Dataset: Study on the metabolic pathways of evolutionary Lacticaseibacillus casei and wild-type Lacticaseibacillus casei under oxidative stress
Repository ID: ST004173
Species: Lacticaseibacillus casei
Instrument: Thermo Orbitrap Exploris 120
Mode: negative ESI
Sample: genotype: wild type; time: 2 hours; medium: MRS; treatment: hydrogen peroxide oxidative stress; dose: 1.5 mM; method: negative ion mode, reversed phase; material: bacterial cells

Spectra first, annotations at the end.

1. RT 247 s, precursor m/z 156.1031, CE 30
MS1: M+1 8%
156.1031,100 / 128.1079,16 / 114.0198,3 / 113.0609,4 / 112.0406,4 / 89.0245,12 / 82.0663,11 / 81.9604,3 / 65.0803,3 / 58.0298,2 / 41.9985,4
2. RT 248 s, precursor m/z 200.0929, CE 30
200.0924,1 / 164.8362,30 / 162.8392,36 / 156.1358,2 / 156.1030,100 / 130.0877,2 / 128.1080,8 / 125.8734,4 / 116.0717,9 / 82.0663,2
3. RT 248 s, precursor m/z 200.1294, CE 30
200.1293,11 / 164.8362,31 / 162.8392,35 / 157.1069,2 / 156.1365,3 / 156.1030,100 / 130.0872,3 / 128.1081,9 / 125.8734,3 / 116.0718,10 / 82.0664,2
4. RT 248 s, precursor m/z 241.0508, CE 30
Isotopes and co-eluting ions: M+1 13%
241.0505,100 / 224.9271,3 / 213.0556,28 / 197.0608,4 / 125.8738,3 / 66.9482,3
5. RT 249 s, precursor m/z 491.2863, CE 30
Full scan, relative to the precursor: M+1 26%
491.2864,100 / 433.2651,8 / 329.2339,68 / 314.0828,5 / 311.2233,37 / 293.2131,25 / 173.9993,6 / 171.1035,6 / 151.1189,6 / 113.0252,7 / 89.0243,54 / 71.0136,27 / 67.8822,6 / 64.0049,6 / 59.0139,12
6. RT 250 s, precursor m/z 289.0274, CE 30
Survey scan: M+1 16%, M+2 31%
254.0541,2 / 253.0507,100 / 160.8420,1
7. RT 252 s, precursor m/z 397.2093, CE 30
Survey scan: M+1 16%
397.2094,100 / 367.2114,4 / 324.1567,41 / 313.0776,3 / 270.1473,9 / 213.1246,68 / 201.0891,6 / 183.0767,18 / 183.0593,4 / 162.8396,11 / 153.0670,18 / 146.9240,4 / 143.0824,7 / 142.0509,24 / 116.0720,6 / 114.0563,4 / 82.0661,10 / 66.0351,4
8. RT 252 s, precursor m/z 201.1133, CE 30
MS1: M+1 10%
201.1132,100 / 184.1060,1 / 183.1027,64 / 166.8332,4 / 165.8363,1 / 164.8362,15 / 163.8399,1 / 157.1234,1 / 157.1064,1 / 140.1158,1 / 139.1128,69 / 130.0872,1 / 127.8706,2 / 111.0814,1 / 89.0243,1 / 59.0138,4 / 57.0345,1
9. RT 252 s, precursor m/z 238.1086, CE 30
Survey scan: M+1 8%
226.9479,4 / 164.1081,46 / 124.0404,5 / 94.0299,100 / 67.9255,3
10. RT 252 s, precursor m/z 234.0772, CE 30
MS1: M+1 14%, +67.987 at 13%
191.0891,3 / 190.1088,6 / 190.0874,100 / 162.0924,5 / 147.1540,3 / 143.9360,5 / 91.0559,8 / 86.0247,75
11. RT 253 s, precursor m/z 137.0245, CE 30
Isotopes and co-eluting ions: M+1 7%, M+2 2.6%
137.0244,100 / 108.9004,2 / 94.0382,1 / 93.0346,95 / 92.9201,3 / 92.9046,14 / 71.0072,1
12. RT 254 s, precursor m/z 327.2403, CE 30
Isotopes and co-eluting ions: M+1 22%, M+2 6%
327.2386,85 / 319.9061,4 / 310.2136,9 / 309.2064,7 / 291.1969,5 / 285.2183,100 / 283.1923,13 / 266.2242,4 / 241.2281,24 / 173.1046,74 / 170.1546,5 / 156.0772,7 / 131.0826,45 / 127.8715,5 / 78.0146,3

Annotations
1 (156.1031): Ion formula C8H14NO2-; adduct and structure open.
Peak formulas, by exact mass: 41.9985: CNO- | 58.0298: C2H4NO- (loss of C6H10O) | 82.0663: C5H8N- (loss of C3H6O2) | 112.0406: C5H6NO2- (loss of C3H8) | 113.0609: C6H9O2- (loss of C2H5N) | 128.1079: C7H14NO- (loss of CO) | 156.1031: C8H14NO2- precursor
2 (200.0929): Ion C9H14NO4-, likely [M-H]- of C9H15NO4; structure open.
Peak formulas, by exact mass: 116.0717: C5H10NO2- (loss of C4H4O2) | 128.1080: C7H14NO- (loss of C2O3) | 156.1030: C8H14NO2- (loss of CO2) | 200.0924: C9H14NO4- precursor
3 (200.1294): Ion C10H18NO3-, likely [M-H]- of C10H19NO3; structure open. Class: Carboxylic acids and derivatives.
Peak formulas, by exact mass: 116.0718: C5H10NO2- (loss of C5H8O) | 128.1081: C7H14NO- (loss of C3H4O2) | 156.1030: C8H14NO2- (loss of C2H4O) | 200.1293: C10H18NO3- precursor
4 (241.0508): Ion C14H9O4-, likely [M-H]- of C14H10O4; structure open.
Ranked candidates for C14H10O4 [M-H]-: 0.10 O=C1CCC(=O)c2c1c(O)c1ccccc1c2O | 0.90 something else
Peak formulas, by exact mass: 197.0608: C13H9O2- (loss of CO2) | 213.0556: C13H9O3- (loss of CO) | 241.0505: C14H9O4- precursor
5 (491.2863): Ion C24H43O10-, likely [M-H]- of C24H44O10; structure open. Class: Fatty Acyls.
Peak formulas, by exact mass: 59.0139: C2H3O2- | 71.0136: C3H3O2- | 89.0243: C3H5O3- | 113.0252: C5H5O3- | 171.1035: C9H15O3- | 293.2131: C18H29O3- | 311.2233: C18H31O4- | 329.2339: C18H33O5- | 491.2864: C24H43O10- precursor
6 (289.0274): Ion C15H10ClO4-, likely [M+Cl]- of C15H10O4; structure open.
Ranked candidates for C15H10O4 [M+Cl]-: 0.13 Chrysin, O=c1cc(-c2ccccc2)oc2cc(O)cc(O)c12 | 0.87 something else
Peak formulas, by exact mass: 253.0507: C15H9O4- (loss of HCl)
7 (397.2093): Ion formula C18H29N4O6-; adduct and structure open.
Peak formulas, by exact mass: 66.0351: C4H4N- | 82.0661: C5H8N- | 114.0563: C5H8NO2- | 116.0720: C5H10NO2- | 142.0509: C6H8NO3- | 143.0824: C6H11N2O2- | 153.0670: C7H9N2O2- | 183.0767: C8H11N2O3- | 201.0891: C8H13N2O4- | 213.1246: C10H17N2O3- | 270.1473: C14H22O5-• | 324.1567: C15H22N3O5- (loss of C3H7NO) | 397.2094: C18H29N4O6- precursor
8 (201.1133): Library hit: Sebacic acid; C10H18O4; [M-H]-; O=C(O)CCCCCCCCC(=O)O. Lipid shorthand: FA 10:1;O2. Belongs to Lipids and lipid-like molecules > Fatty Acyls.
Peak formulas, by exact mass: 57.0345: C3H5O- | 111.0814: C7H11O- (loss of C3H6O3) | 139.1128: C9H15O- (loss of CH2O3) | 157.1234: C9H17O2- (loss of CO2) | 183.1027: C10H15O3- (loss of H2O) | 201.1132: C10H17O4- precursor
9 (238.1086): Ion C12H16NO4-, likely [M-H]- of C12H17NO4; structure open.
Ranked candidates for C12H17NO4 [M-H]-: 0.17 1-(5-carboxypentyl)pyrraline, O=Cc1ccc(CO)n1CCCCCC(=O)O | 0.06 2-[2-formyl-5-(hydroxymethyl)pyrrol-1-yl]hexanoic acid, CCCCC(C(=O)O)n1c(C=O)ccc1CO | 0.05 CC(C)CC(C(=O)O)n1c(C=O)ccc1CO (in silico) | 0.72 something else
Peak formulas, by exact mass: 94.0299: C5H4NO- | 124.0404: C6H6NO2- | 164.1081: C10H14NO- (loss of C2H2O3)
10 (234.0772): Ion C12H12NO4-, likely [M-H]- of C12H13NO4; structure open. Class: Carboxylic acids and derivatives.
Ranked candidates for C12H13NO4 [M-H]-: 0.29 2-(2-oxopropanoylamino)-3-phenylpropanoic acid, CC(=O)C(=O)NC(Cc1ccccc1)C(=O)O | 0.05 2-[[(2S)-oxirane-2-carbonyl]amino]-3-phenylpropanoic acid, O=C(O)C(Cc1ccccc1)NC(=O)C1CO1 | 0.04 2-(2-carboxyethylideneamino)-3-phenylpropanoic acid, O=C(O)CC=NC(Cc1ccccc1)C(=O)O | 0.62 something else
Peak formulas, by exact mass: 86.0247: C3H4NO2- | 91.0559: C7H7- | 162.0924: C10H12NO- (loss of C2O3) | 190.0874: C11H12NO2- (loss of CO2)
11 (137.0245): Ion C7H5O3-, likely [M-H]- of C7H6O3; structure open.
Ranked candidates for C7H6O3 [M-H]-: 0.36 Salicylic acid, O=C(O)c1ccccc1O | 0.20 4-Hydroxybenzoic acid, O=C(O)c1ccc(O)cc1 | 0.05 3-hydroxybenzoic acid, O=C(O)c1cccc(O)c1 | 0.39 something else
Peak formulas, by exact mass: 93.0346: C6H5O- (loss of CO2) | 137.0244: C7H5O3- precursor
12 (327.2403): Ion C16H31N4O3-, likely [M-H]- of C16H32N4O3; structure open. Class: Carboxylic acids and derivatives.
Ranked candidates for C16H32N4O3 [M-H]-: 0.19 C10:0 N-Acyl Arginine, CCCCCCCCCC(=O)NC(CCCNC(=N)N)C(=O)O (in silico) | 0.81 something else
Peak formulas, by exact mass: 131.0826: C5H11N2O2- | 156.0772: C6H10N3O2- | 170.1546: C10H20NO- | 173.1046: C6H13N4O2- | 241.2281: C14H29N2O- (loss of C2H2N2O2) | 266.2242: C15H28N3O- (loss of CH3NO2) | 285.2183: C15H29N2O3- (loss of CH2N2) | 310.2136: C16H28N3O3- (loss of NH3) | 327.2386: C16H31N4O3- precursor
